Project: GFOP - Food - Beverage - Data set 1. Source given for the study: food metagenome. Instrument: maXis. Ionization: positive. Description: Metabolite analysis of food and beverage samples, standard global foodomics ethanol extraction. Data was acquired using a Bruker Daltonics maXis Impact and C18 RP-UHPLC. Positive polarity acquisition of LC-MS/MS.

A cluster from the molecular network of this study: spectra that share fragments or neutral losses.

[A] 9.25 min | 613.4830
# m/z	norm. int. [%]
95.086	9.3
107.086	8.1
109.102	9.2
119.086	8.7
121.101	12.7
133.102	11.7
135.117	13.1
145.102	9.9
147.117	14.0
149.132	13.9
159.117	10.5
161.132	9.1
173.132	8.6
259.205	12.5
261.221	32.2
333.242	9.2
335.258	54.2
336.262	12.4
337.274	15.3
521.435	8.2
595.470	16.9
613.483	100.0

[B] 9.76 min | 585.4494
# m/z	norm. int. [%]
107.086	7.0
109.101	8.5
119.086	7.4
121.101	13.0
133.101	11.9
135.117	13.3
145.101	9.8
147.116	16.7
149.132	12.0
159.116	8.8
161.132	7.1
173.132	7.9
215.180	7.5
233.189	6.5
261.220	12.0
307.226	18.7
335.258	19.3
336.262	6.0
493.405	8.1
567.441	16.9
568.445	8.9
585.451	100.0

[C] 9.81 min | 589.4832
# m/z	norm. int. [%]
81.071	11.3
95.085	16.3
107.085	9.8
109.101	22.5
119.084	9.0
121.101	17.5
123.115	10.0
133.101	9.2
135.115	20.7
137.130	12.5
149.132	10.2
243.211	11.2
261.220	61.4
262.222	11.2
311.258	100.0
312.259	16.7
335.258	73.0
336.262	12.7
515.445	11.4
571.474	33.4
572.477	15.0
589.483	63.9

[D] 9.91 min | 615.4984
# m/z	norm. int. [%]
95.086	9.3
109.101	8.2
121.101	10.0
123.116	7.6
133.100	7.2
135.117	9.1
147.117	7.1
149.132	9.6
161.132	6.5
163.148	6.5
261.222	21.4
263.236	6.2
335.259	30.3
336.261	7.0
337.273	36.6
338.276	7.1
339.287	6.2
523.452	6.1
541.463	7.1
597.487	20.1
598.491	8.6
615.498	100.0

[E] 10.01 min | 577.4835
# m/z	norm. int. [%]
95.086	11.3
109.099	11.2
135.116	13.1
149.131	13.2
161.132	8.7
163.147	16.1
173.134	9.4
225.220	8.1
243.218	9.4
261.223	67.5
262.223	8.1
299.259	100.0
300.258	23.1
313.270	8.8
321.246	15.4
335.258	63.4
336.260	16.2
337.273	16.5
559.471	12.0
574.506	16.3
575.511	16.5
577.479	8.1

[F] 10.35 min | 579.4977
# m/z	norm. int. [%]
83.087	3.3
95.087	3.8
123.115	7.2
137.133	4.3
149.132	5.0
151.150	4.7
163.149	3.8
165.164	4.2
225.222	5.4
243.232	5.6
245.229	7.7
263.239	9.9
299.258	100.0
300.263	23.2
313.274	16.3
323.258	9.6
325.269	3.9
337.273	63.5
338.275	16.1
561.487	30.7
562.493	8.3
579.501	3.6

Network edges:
D = B +C2H6 (30.049)
A = B +C2H4 (28.034)
D = C +C2H2 (26.015)
C = E +C (12.000)
F = E +H2 (2.014)

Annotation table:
B: Best ion formula, uncertain: C37H61O5+.
D: Best ion formula, uncertain: C39H67O5+.
A: Ion C39H65O5+, likely [M+H]+ of C39H64O5; structure open.
C: Composition C37H65O5+; not identified further.
E: Main product ions: 299.259 C18H35O3+, 261.223 C18H29O+. Ion C36H65O5+, likely [M+H]+ of C36H64O5; structure open. (p = 0.94)
F: Composition C36H67O5+; not identified further.
